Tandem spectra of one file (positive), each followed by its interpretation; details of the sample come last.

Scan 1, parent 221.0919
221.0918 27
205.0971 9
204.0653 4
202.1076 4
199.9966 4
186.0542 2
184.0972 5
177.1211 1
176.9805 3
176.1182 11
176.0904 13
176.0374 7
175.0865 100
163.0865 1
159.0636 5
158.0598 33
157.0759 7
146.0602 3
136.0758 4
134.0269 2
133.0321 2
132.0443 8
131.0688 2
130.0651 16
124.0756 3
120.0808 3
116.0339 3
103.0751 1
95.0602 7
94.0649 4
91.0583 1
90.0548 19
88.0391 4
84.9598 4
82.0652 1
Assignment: C11H13N2O3+; most likely C11H12N2O3 as [M+H]+. No structure assigned. Retention time: 0.5 min.
Ranked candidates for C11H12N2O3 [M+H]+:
Oxindolylalanine, NC(CC1C(=O)Nc2ccccc21)C(=O)O 52%
2-(3-amino-2-oxo-3,4-dihydro-1H-quinolin-4-yl)acetic acid, NC1C(=O)Nc2ccccc2C1CC(=O)O 4%
none of these 44%
Peaks:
90.0548: C3H8NO2+
95.0602: C5H7N2+
130.0651: C9H8N+
132.0443: C8H6NO+
136.0758: C8H10NO+
157.0759: C10H9N2+
158.0598: C10H8NO+
175.0865: C10H11N2O+
204.0653: C11H10NO3+
221.0918: precursor

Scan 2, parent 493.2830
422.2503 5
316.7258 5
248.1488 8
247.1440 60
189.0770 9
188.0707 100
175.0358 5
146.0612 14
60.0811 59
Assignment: Ion formula C28H37N4O4+; adduct and structure open. Retention time: 1.2 min.
Peaks:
60.0811: C3H10N+
188.0707: C11H10NO2+
247.1440: C14H19N2O2+

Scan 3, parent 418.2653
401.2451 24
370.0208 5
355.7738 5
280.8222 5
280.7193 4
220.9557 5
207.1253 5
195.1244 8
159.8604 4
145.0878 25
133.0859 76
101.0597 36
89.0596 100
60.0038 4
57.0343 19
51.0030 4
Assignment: Ion formula C17H40NO10+; adduct and structure open. Class: Glycerolipids. Retention time: 1.8 min.
Peaks:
57.0343: C3H5O+
89.0596: C4H9O2+
101.0597: C5H9O2+
133.0859: C6H13O3+

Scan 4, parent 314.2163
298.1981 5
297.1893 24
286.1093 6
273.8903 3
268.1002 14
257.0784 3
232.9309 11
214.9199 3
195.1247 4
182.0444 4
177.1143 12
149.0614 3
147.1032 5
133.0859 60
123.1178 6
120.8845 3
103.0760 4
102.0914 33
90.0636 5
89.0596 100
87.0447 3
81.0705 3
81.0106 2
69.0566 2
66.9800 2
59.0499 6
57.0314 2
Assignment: Ion formula C13H32NO7+; adduct and structure open. Class: Organooxygen compounds. Retention time: 1.8 min.
Peaks:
59.0499: C3H7O+
89.0596: C4H9O2+
103.0760: C5H11O2+
123.1178: C9H15+
133.0859: C6H13O3+
297.1893: C13H29O7+

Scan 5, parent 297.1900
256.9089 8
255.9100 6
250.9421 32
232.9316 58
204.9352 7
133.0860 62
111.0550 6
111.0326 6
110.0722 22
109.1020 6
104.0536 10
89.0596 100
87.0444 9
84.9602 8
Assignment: C13H29O7+; most likely C13H28O7 as [M+H]+. No structure assigned. Retention time: 1.8 min.
Ranked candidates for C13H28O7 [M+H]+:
OCCCOCCOCCOCCOCCOCCO 14%
hexaethylene glycol monomethyl ether, COCCOCCOCCOCCOCCOCCO 12%
CC(CO)OCCOCCOCCOCCOCCO (in silico) 8%
CC(O)COCCOCCOCCOCCOCCO 7%
none of these 59%
Peaks:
87.0444: C4H7O2+
89.0596: C4H9O2+
109.1020: C8H13+
133.0860: C6H13O3+

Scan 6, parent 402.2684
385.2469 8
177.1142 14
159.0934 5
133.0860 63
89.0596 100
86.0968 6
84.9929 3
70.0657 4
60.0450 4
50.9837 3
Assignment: C17H40NO9+; most likely C17H36O9 as [M+NH4]+. No structure assigned. Class: Organooxygen compounds. Retention time: 2.2 min.
Ranked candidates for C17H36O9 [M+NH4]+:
COCCOCCOCCOCCOCCOCCOCCOCCO 23%
OCCOCCOCCOCCCOCCOCCOCCOCCO (in silico) 6%
OCCOCCOCCCOCCOCCOCCOCCOCCO (in silico) 3%
none of these 68%
Peaks:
89.0596: C4H9O2+
133.0860: C6H13O3+
177.1142: C11H15NO+•

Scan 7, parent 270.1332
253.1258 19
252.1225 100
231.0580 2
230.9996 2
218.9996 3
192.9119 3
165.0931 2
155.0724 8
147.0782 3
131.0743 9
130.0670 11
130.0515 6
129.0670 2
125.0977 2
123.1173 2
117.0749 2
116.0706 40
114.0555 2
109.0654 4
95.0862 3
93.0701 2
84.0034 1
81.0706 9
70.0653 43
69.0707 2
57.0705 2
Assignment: C13H20NO5+; most likely C13H19NO5 as [M+H]+. No structure assigned. Retention time: 2.6 min.
Ranked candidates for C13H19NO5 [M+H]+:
O=C(O)C1CCCCC1C(=O)N1CCCC1C(=O)O (in silico) 18%
none of these 82%
Peaks:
70.0653: C4H8N+
81.0706: C6H9+
116.0706: C5H10NO2+
252.1225: C13H18NO4+

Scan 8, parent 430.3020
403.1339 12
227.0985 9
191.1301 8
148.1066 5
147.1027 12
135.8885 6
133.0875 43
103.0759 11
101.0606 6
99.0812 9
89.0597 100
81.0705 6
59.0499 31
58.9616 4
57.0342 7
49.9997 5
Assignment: Ion formula C19H44NO9+; adduct and structure open. Retention time: 2.6 min.
Peaks:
57.0342: C3H5O+
59.0499: C3H7O+
81.0705: C6H9+
89.0597: C4H9O2+
99.0812: C6H11O+
101.0606: C5H9O2+
103.0759: C5H11O2+
147.1027: C7H15O3+

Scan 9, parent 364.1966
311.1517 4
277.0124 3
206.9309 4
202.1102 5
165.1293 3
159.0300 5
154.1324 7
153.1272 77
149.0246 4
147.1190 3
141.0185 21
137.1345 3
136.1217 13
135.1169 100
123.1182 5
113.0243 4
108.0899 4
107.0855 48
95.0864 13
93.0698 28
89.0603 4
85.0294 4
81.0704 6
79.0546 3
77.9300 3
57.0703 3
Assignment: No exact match. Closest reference: 2-(hydroxymethyl)-6-[4-(hydroxymethyl)-1-propan-2-ylcyclohex-3-en-1-yl]oxyoxane-3,4,5-triol, CC(C)C1(OC2OC(CO)C(O)C(O)C2O)CC=C(CO)CC1 ([M+NH4]+ 350.2173), shifted by +13.9793 (+O -H2). Formula C16H26O8, [M+NH4]+. Treat the relationship as a lead only. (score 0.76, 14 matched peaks). Retention time: 2.7 min.
Peaks:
79.0546: C6H7+
81.0704: C6H9+
85.0294: C4H5O2+
93.0698: C7H9+
95.0864: C7H11+
107.0855: C8H11+
135.1169: C10H15+
141.0185: C6H5O4+
153.1272: C10H17O+

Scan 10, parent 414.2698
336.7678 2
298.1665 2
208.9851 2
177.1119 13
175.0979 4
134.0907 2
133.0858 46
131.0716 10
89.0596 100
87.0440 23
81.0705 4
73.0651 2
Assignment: Ion formula C18H40NO9+; adduct and structure open. Class: Organooxygen compounds. Retention time: 2.7 min.
Ranked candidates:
C=COCCOCCOCCOCCOCCOCCOCCOCCO as [M+NH4]+ 45%
NCCOCCOCCOCCOCCOCCOCCOCCOCCO as [M+H]+ 21%
CCCC(=O)OCCOCCOCCOCCOCCOCCOCCO as [M+NH4]+ 4%
none of these 30%
Peaks:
87.0440: C4H7O2+
89.0596: C4H9O2+
133.0858: C6H13O3+
177.1119: C8H17O4+

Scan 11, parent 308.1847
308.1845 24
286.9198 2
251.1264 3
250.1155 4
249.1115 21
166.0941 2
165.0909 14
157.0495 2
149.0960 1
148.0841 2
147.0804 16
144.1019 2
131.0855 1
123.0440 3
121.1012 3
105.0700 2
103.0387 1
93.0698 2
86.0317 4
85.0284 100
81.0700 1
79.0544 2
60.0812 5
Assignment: Ion formula C17H26NO4+; adduct and structure open. Retention time: 2.9 min.
Peaks:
60.0812: C3H10N+
85.0284: C4H5O2+
147.0804: C10H11O+
165.0909: C10H13O2+
249.1115: C14H17O4+
308.1845: precursor

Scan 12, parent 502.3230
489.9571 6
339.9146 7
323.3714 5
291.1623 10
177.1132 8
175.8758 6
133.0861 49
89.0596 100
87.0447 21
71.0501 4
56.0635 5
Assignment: Ion formula C22H48NO11+; adduct and structure open. Retention time: 3.0 min.
Ranked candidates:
NCCOCCOCCOCCOCCOCCOCCOCCOCCOCCOCCO as [M+H]+ 14%
C=COCCOCCOCCOCCOCCOCCOCCOCCOCCOCCO as [M+NH4]+ 14%
1,4,7,10,13,16,19,22,25,28,31-undecaoxacyclotritriacontane, C1COCCOCCOCCOCCOCCOCCOCCOCCOCCOCCO1 as [M+NH4]+ 6%
CC(C)(C)OC(=O)COCCOCCOCCOCCOCCOCCOCCOCCO as [M+NH4]+ 3%
none of these 63%
Peaks:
71.0501: C4H7O+
87.0447: C4H7O2+
89.0596: C4H9O2+
133.0861: C6H13O3+
177.1132: C8H17O4+

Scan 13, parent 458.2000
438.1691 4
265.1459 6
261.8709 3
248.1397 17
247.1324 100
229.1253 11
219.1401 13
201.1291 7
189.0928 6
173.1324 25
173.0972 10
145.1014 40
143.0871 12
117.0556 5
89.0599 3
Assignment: C21H32NO10+; most likely C21H28O10 as [M+NH4]+. No structure assigned. Retention time: 3.0 min.
Peaks:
117.0556: C5H9O3+
145.1014: C11H13+
173.0972: C12H13O+
173.1324: C13H17+
247.1324: C15H19O3+
248.1397: C15H20O3+•

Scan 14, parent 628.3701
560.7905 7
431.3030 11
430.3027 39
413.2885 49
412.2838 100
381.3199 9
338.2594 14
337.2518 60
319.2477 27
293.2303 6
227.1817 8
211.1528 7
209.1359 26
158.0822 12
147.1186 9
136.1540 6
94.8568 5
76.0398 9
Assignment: C32H54NO11+; most likely C32H53NO11 as [M+H]+. No structure assigned. Retention time: 3.5 min.
Ranked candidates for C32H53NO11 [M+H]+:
CC(CCC(=O)NCC(=O)O)C1CCC2C3C(O)CC4CC(OC5OC(CO)C(O)C(O)C5O)CCC4(C)C3CC(O)C12C (in silico) 18%
none of these 82%
Peaks:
76.0398: C2H6NO2+
158.0822: C7H12NO3+
293.2303: C15H33O5+
319.2477: C17H35O5+
337.2518: C24H33O+
338.2594: C24H34O+•
412.2838: C23H40O6+•

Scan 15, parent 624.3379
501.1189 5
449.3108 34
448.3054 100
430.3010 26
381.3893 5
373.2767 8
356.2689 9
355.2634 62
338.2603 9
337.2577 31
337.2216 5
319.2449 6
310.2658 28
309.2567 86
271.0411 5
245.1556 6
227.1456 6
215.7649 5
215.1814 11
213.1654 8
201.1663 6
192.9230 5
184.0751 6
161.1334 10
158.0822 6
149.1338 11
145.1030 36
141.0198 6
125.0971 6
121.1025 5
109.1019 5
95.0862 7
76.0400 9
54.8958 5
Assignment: C32H50NO11+; most likely C32H49NO11 as [M+H]+. No structure assigned. Class: Steroids and steroid derivatives. Retention time: 3.6 min.
Peaks:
76.0400: C2H6NO2+
95.0862: C7H11+
109.1019: C8H13+
125.0971: C8H13O+
158.0822: C7H12NO3+
161.1334: C12H17+
184.0751: C12H10NO+
309.2567: C23H33+
310.2658: C23H34+•
337.2216: C16H33O7+
337.2577: C17H37O6+
355.2634: C24H35O2+
448.3054: C26H42NO5+

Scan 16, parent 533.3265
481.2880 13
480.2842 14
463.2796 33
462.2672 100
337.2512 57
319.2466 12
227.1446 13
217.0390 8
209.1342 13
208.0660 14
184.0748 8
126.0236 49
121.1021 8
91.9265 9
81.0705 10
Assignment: Formula C26H45NO7S, ion [M+NH4]+. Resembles Taurocholic acid (CC(CCC(O)=NCCS(=O)(=O)O)C1CCC2C3C(O)CC4CC(O)CCC4(C)C3CC(O)C12C) but not peak for peak; possibly an isomer. (Lipids and lipid-like molecules > Steroids and steroid derivatives). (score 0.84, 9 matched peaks). Retention time: 3.6 min.
Peaks:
126.0236: C5H6N2S+•
208.0660: C10H12N2OS+•
227.1446: C16H19O+
462.2672: C26H40NO4S+

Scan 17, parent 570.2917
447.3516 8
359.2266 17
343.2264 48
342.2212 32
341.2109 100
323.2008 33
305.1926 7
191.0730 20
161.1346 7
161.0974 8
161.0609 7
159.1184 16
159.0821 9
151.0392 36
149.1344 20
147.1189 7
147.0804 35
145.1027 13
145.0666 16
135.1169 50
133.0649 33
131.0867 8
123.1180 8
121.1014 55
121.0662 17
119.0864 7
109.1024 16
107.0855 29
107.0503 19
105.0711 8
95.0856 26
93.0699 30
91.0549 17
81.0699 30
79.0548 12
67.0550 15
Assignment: Ion formula C28H44NO11+; adduct and structure open. Retention time: 3.9 min.
Peaks:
67.0550: C5H7+
79.0548: C6H7+
81.0699: C6H9+
91.0549: C7H7+
93.0699: C7H9+
95.0856: C7H11+
107.0855: C8H11+
119.0864: C9H11+
121.1014: C9H13+
133.0649: C9H9O+
135.1169: C10H15+
147.0804: C10H11O+
151.0392: C8H7O3+
191.0730: C14H9N+•
341.2109: C22H29O3+
342.2212: C25H28N+
343.2264: C22H31O3+
359.2266: C25H29NO+•

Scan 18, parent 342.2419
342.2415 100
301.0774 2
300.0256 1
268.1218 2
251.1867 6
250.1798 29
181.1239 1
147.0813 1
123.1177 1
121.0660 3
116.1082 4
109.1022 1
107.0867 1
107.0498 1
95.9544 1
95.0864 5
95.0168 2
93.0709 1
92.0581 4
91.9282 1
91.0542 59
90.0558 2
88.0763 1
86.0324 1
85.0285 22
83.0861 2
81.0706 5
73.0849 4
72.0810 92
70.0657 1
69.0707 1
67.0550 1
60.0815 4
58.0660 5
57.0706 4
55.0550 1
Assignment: Ion formula C22H32NO2+; adduct and structure open. Class: Benzene and substituted derivatives. Retention time: 4.1 min.
Peaks:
58.0660: C3H8N+
60.0815: C3H10N+
72.0810: C4H10N+
81.0706: C6H9+
85.0285: C4H5O2+
91.0542: C7H7+
95.0864: C7H11+
250.1798: C15H24NO2+
342.2415: precursor

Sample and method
Source: Homo sapiens
Acquired on: Q Exactive
Preparation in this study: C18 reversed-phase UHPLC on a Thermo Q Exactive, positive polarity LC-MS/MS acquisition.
Material: blood plasma
Method: C18 RP-UHPLC, positive mode, Q Exactive
Study: ONR HumanStudy
Accession: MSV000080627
